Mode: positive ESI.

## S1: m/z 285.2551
1) '285.2545','0.59' = C16H33N2O2+ precursor
2) '268.2279','0.19' = C16H30NO2+
3) '254.2123','1.00' = C15H28NO2+
4) '226.1428','0.15'
5) '151.1487','0.03'
6) '121.0655','0.07' = C8H9O+
7) '95.0864','0.04' = C7H11+
What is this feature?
Ion C16H33N2O2+, likely [M+H]+ of C16H32N2O2; structure open. RT 4.4 min.

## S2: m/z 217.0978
1) '217.0995','0.16' = C12H13N2O2+ precursor
2) '200.0349','0.12'
3) '199.0870','0.06' = C12H11N2O+
4) '175.0873','0.72' = C10H11N2O+
5) '171.0919','0.07' = C11H11N2+
6) '158.0969','0.09' = C11H12N+
7) '158.0607','0.33' = C10H8NO+
8) '157.0767','0.39' = C10H9N2+
9) '144.0813','0.26' = C10H10N+
10) '144.0450','0.14' = C9H6NO+
11) '130.0658','0.27' = C9H8N+
12) '118.0658','0.45' = C8H8N+
13) '105.0707','0.04'
14) '100.0401','1.00' = C4H6NO2+
Which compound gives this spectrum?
The ion is C12H13N2O2+. RT 4.4 min.

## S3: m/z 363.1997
1) '345.1866','0.05'
2) '304.2039','0.03'
3) '287.1480','0.04'
4) '283.1520','0.04' = C11H19N6O3+
5) '269.1367','0.29' = C10H17N6O3+
6) '239.1260','0.18' = C8H19N2O6+
7) '233.1327','0.08'
8) '225.1104','0.23'
9) '207.0998','0.62'
10) '202.1081','0.04' = C9H16NO4+
11) '195.0998','0.03'
12) '177.0891','0.68' = C7H9N6+
13) '163.0733','1.00' = C6H7N6+
14) '156.1025','0.12' = C8H14NO2+
15) '144.0451','0.03'
16) '123.1175','0.04' = C9H15+
17) '102.0922','0.14' = C5H12NO+
18) '84.0817','0.04'
What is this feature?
Ion C13H27N6O6+, likely [M+H]+ of C13H26N6O6; structure open. RT 4.5 min.
Candidates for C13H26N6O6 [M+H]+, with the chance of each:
COCN(CO)c1nc(N(CO)COC)nc(N(COC)COC)n1 (46%)
COCN(COC)c1nc(N(CO)CO)nc(N(COC)COC)n1 (23%)
something else (31%)

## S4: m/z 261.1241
1) '261.1235','0.84' = C14H17N2O3+ precursor
2) '233.1648','0.03'
3) '233.1294','0.10' = C13H17N2O2+
4) '188.1440','0.05'
5) '182.0846','0.15'
6) '155.0820','0.16' = C7H11N2O2+
7) '154.0742','0.06'
8) '147.0445','0.06' = C9H7O2+
9) '144.0450','0.05'
10) '136.0762','1.00' = C8H10NO+
11) '120.0814','0.14'
12) '119.0499','0.04' = C8H7O+
13) '113.0717','0.04' = C5H9N2O+
14) '107.0499','0.24' = C7H7O+
15) '105.0706','0.05'
16) '98.0609','0.19' = C5H8NO+
17) '91.0550','0.04'
18) '86.0973','0.05'
Identity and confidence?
C14H16N2O3, [M+H]+: cyclo(tyrosyl-prolyl) or an isomer (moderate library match). O=C1C(Cc2ccc(O)cc2)N=C(O)C2CCCN12. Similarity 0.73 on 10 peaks. RT 4.5 min.

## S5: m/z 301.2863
1) '301.2858','1.00' = C17H37N2O2+ precursor
2) '283.2751','0.10' = C17H35N2O+
3) '256.2279','0.80' = C15H30NO2+
4) '255.1501','0.03'
5) '238.2173','0.87' = C15H28NO+
6) '184.0975','0.04'
7) '166.0869','0.04'
8) '138.0918','0.06' = C8H12NO+
9) '128.1076','0.04' = C7H14NO+
10) '112.0764','0.04' = C6H10NO+
11) '98.0608','0.03'
12) '86.0973','0.04' = C5H12N+
Best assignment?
Ion C17H37N2O2+, likely [M+H]+ of C17H36N2O2; structure open. RT 4.5 min.

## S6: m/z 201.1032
1) '201.1028','0.16' = C12H13N2O+ precursor
2) '160.0761','0.05' = C10H10NO+
3) '159.0921','1.00' = C10H11N2+
4) '132.0813','0.20' = C9H10N+
Which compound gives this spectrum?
The ion is C12H13N2O+. RT 4.6 min.

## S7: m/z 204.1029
1) '204.1026','0.52' = C12H14NO2+ precursor
2) '187.0760','0.06' = C12H11O2+
3) '186.0920','0.08' = C12H12NO+
4) '172.0763','1.00' = C11H10NO+
5) '145.0848','0.07'
6) '144.0813','0.17' = C10H10N+
7) '136.0624','0.04'
8) '129.0705','0.04'
9) '117.0706','0.07' = C9H9+
Identity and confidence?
The ion is C12H14NO2+. RT 4.6 min.

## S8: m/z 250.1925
1) '250.1922','0.45' = C14H24N3O+ precursor
2) '208.1815','0.05' = C12H22N3+
3) '191.1549','1.00' = C12H19N2+
4) '191.0144','0.11'
5) '135.0922','0.07' = C8H11N2+
6) '114.0920','0.05' = C6H12NO+
Best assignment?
Ion C14H24N3O+, likely [M+H]+ of C14H23N3O; structure open. RT 4.6 min.
Candidates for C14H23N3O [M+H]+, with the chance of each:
CC(=O)NCCCCCc1nc(C)c(C)nc1C (in silico) (15%)
something else (85%)

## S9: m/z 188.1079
1) '188.1078','1.00' = C12H14NO+ precursor
2) '173.0841','0.01'
3) '171.1386','0.01'
4) '171.0809','0.02' = C12H11O+
5) '170.0971','0.02' = C12H12N+
6) '160.1126','0.03' = C11H14N+
7) '145.1017','0.05' = C11H13+
8) '143.0861','0.03' = C11H11+
9) '128.0626','0.01'
10) '117.0705','0.02' = C9H9+
11) '110.0608','0.30' = C6H8NO+
12) '91.0551','0.01' = C7H7+
13) '86.0609','0.01' = C4H8NO+
14) '82.0660','0.01'
Which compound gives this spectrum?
Ion C12H14NO+, likely [M+H]+ of C12H13NO; structure open. RT 4.6 min.

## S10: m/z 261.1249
1) '261.1223','0.86' = C14H17N2O3+ precursor
2) '233.1293','0.10' = C13H17N2O2+
3) '201.1394','0.04'
4) '188.1076','0.03' = C12H14NO+
5) '155.0821','0.17' = C7H11N2O2+
6) '154.0742','0.06'
7) '147.0447','0.05' = C9H7O2+
8) '136.0763','1.00' = C8H10NO+
9) '120.0815','0.09'
10) '119.0500','0.03' = C8H7O+
11) '113.0717','0.04' = C5H9N2O+
12) '107.0499','0.24' = C7H7O+
13) '98.0609','0.19' = C5H8NO+
14) '91.0550','0.03'
15) '86.0973','0.03'
Best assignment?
Formula C14H16N2O3, ion [M+H]+. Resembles cyclo(tyrosyl-prolyl) (O=C1C(Cc2ccc(O)cc2)N=C(O)C2CCCN12) but not peak for peak; possibly an isomer. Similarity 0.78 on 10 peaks. RT 4.6 min.

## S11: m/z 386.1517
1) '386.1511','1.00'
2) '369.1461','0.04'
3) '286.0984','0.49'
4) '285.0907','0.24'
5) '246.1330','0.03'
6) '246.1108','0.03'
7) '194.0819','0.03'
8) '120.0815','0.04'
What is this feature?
No confident match or formula. RT 4.6 min.

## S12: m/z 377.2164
1) '283.1524','0.20' = C11H19N6O3+
2) '269.1366','0.15'
3) '253.1417','0.05' = C9H21N2O6+
4) '239.1260','0.12' = C8H19N2O6+
5) '207.0998','0.77' = C8H11N6O+
6) '177.0891','1.00' = C7H9N6+
7) '163.0733','0.41' = C6H7N6+
What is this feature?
C14H28N6O6, [M+H]+, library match (level 2). SMILES COCN(CO)c1nc(N(COC)COC)nc(N(COC)COC)n1. RT 4.6 min.

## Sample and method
Organisms in the study include: Epicoccum, Bacillus
Acquired on: Q Exactive
Preparation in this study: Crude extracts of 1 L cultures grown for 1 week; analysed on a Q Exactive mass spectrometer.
Study design: Crude extracts of fungal and bacterial strains isolated from citrus trees under high citrus greening (HLB) pressure were profiled by LC-MS. All strains inhibited Liberibacter crescens in vitro. The design has no replicated comparison groups.
Sample metadata: time: 1 week; material: crude extract of culture
Dataset: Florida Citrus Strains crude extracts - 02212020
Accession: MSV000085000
